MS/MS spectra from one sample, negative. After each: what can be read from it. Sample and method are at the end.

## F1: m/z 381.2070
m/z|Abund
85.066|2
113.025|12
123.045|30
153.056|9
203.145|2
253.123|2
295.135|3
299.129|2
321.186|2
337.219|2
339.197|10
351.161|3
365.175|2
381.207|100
The ion is C24H29O4-.
Annotated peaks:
  381.207 C24H29O4- (precursor)
  365.175 C23H25O4- (loss of CH4)
  351.161 C22H23O4- (loss of C2H6)
  339.197 C22H27O3- (loss of C2H2O)
  321.186 C22H25O2- (loss of C2H4O2)
  299.129 C18H19O4- (loss of C6H10)
  295.135 C19H19O3- (loss of C5H10O)
  253.123 C17H17O2-
  203.145 C14H19O-
  153.056 C8H9O3-
  123.045 C7H7O2-
  113.025 C5H5O3-
  85.066 C5H9O-

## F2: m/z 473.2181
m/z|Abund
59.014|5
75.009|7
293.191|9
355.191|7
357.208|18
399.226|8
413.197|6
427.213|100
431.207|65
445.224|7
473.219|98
The ion is C26H33O8-.
Annotated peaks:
  473.219 C26H33O8- (precursor)
  445.224 C25H33O7- (loss of CO)
  431.207 C24H31O7- (loss of C2H2O)
  427.213 C25H31O6- (loss of CH2O2)
  413.197 C24H29O6- (loss of C2H4O2)
  357.208 C22H29O4-
  355.191 C22H27O4-
  293.191 C21H25O-
  75.009 C2H3O3-
  59.014 C2H3O2-

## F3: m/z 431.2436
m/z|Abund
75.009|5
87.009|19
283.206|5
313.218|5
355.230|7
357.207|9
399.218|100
C25H35O6-; most likely C25H36O6 as [M-H]-. No structure assigned.
Annotated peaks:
  399.218 C24H31O5- (loss of CH4O)
  357.207 C22H29O4- (loss of C3H6O2)
  313.218 C21H29O2-
  283.206 C20H27O-
  87.009 C3H3O3-
  75.009 C2H3O3-

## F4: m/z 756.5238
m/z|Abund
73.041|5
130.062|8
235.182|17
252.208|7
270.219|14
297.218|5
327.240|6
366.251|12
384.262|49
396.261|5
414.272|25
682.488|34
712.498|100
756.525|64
The ion is C37H70N7O9-.
Annotated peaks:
  756.525 C37H70N7O9- (precursor)
  712.498 C35H66N7O8- (loss of C2H4O)
  682.488 C34H64N7O7- (loss of C3H6O2)
  327.240 C16H31N4O3-
  297.218 C16H29N2O3-
  270.219 C14H28N3O2-
  252.208 C14H26N3O-
  235.182 C14H23N2O-
  130.062 C4H8N3O2-
  73.041 C2H5N2O-

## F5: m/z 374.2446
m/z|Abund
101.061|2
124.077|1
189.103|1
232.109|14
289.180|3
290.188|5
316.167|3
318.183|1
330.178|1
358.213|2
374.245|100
The ion is C21H32N3O3-.
Annotated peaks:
  374.245 C21H32N3O3- (precursor)
  358.213 C20H28N3O3- (loss of CH4)
  318.183 C17H24N3O3- (loss of C4H8)
  316.167 C17H22N3O3- (loss of C4H10)
  290.188 C16H24N3O2- (loss of C5H8O)
  289.180 C16H23N3O2-•
  232.109 C12H14N3O2-
  189.103 C11H13N2O-
  124.077 C7H10NO-
  101.061 C5H9O2-

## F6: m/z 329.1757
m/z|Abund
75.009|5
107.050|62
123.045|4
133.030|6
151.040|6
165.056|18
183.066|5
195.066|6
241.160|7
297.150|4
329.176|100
The ion is C20H25O4-.
Annotated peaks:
  329.176 C20H25O4- (precursor)
  297.150 C19H21O3- (loss of CH4O)
  241.160 C17H21O- (loss of C3H4O3)
  195.066 C10H11O4-
  183.066 C9H11O4-
  165.056 C9H9O3-
  151.040 C8H7O3-
  133.030 C8H5O2-
  123.045 C7H7O2-
  107.050 C7H7O-
  75.009 C2H3O3-

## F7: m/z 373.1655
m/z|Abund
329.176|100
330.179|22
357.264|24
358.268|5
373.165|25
C21H25O6-; most likely C21H26O6 as [M-H]-. No structure assigned.
Annotated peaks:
  373.165 C21H25O6- (precursor)
  329.176 C20H25O4- (loss of CO2)

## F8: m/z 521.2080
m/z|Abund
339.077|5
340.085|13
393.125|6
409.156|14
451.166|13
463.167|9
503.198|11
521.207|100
C32H29N2O5-; most likely C32H30N2O5 as [M-H]-. No structure assigned.
Annotated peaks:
  521.207 C32H29N2O5- (precursor)
  503.198 C32H27N2O4- (loss of H2O)
  463.167 C29H23N2O4- (loss of C3H6O)
  451.166 C28H23N2O4- (loss of C4H6O)
  409.156 C26H21N2O3-
  393.125 C25H17N2O3-
  340.085 C21H12N2O3-•
  339.077 C21H11N2O3-
